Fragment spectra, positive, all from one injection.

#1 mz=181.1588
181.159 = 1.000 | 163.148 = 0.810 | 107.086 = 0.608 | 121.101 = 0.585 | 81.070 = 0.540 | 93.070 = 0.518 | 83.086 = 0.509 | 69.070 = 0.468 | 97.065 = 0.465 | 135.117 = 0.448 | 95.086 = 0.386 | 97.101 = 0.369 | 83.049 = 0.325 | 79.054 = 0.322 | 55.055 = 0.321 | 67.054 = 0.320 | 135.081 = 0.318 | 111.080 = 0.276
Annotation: Ion formula C12H21O+; adduct and structure open. tR 0.1 min.
Peak formulas, by exact mass: m/z 55.055 C4H7+ (C8H14O lost); m/z 67.054 C5H7+ (C7H14O lost); m/z 69.070 C5H9+ (C7H12O lost); m/z 79.054 C6H7+ (C6H14O lost); m/z 81.070 C6H9+ (C6H12O lost); m/z 83.049 C5H7O+ (C7H14 lost); m/z 83.086 C6H11+ (C6H10O lost); m/z 93.070 C7H9+ (C5H12O lost); m/z 95.086 C7H11+ (C5H10O lost); m/z 97.065 C6H9O+ (C6H12 lost); m/z 97.101 C7H13+ (C5H8O lost); m/z 107.086 C8H11+ (C4H10O lost); m/z 111.080 C7H11O+ (C5H10 lost); m/z 163.148 C12H19+ (H2O lost); m/z 181.159 precursor

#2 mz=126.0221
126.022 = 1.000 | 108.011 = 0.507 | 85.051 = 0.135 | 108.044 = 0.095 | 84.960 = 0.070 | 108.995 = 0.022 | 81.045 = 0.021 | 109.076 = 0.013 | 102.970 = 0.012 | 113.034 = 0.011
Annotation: C2H7NO3S, seen as [M+H]+; assigned to Taurine, NCCS(=O)(=O)O. Likely class: Organic sulfonic acids and derivatives. tR 0.3 min.
Structure candidates for C2H7NO3S [M+H]+, most likely first: Taurine, NCCS(=O)(=O)O: 93%; none of these: 7%
Peak formulas, by exact mass: m/z 108.011 C2H6NO2S+ (H2O lost); m/z 108.995 C2H5O3S+ (NH3 lost); m/z 126.022 precursor

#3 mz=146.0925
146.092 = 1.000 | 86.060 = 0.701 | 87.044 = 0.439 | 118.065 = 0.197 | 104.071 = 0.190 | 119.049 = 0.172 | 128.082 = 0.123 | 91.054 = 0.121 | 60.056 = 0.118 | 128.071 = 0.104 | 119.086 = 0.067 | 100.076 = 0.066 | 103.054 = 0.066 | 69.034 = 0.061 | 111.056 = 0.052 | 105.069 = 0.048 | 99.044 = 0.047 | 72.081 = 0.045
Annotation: Ion C5H12N3O2+, likely [M+H]+ of C5H11N3O2; structure open. tR 0.4 min.
Structure candidates for C5H11N3O2 [M+H]+, most likely first: 4-guanidinobutanoic acid, NC(N)=NCCCC(=O)O: 30%; 4-(hydrazinylmethylideneamino)butanoic acid, NN=CNCCCC(=O)O: 18%; none of these: 52%
Peak formulas, by exact mass: m/z 69.034 C4H5O+ (CH7N3O lost); m/z 72.081 C4H10N+ (CH2N2O2 lost); m/z 86.060 C4H8NO+ (CH4N2O lost); m/z 87.044 C4H7O2+ (CH5N3 lost); m/z 104.071 C4H10NO2+ (CH2N2 lost); m/z 111.056 C5H7N2O+ (H2O + NH3 lost); m/z 128.082 C5H10N3O+ (H2O lost); m/z 146.092 precursor

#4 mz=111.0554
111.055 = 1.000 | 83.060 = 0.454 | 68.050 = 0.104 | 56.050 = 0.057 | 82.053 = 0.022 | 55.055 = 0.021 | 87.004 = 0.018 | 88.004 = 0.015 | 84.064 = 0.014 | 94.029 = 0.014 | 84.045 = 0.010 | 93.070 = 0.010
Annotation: Ion C5H7N2O+, likely [M+H]+ of C5H6N2O; structure open. tR 0.4 min.
Structure candidates for C5H6N2O [M+H]+, most likely first: Imidazole-4-acetaldehyde, O=CCc1c[nH]cn1: 30%; 1-Acetylimidazole, CC(=O)n1ccnc1: 19%; N-(1H-pyrrol-2-yl)formamide, O=CNc1ccc[nH]1: 4%; 1,2-dihydropyridazine-4-carbaldehyde, O=CC1=CNNC=C1: 4%; none of these: 43%
Peak formulas, by exact mass: m/z 55.055 C4H7+ (CN2O lost); m/z 56.050 C3H6N+ (C2HNO lost); m/z 68.050 C4H6N+ (HNCO lost); m/z 83.060 C4H7N2+ (CO lost); m/z 111.055 precursor

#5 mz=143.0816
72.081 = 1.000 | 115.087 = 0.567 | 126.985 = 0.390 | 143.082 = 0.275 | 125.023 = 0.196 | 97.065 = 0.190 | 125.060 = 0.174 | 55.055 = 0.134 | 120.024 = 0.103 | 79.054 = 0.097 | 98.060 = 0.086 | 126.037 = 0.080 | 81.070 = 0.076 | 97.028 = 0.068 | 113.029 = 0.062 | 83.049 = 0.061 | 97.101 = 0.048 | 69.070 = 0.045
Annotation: Ion C6H11N2O2+, likely [M+H]+ of C6H10N2O2; structure open. tR 0.7 min.
Structure candidates for C6H10N2O2 [M+H]+, most likely first: AC1LGXVR, CC(C)C1NC(=O)NC1=O: 24%; none of these: 76%
Peak formulas, by exact mass: m/z 55.055 C4H7+ (C2H4N2O2 lost); m/z 69.070 C5H9+ (CH2N2O2 lost); m/z 72.081 C4H10N+ (C2HNO2 lost); m/z 83.049 C5H7O+ (CH4N2O lost); m/z 97.028 C5H5O2+ (CH6N2 lost); m/z 98.060 C5H8NO+ (CH3NO lost); m/z 115.087 C5H11N2O+ (CO lost); m/z 143.082 precursor

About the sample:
Organism: Alternaria
Mass spectrometer: Q Exactive
This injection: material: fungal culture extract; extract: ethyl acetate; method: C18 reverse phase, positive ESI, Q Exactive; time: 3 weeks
Study: Chemical and Genetic Fungal Diversity
Accession: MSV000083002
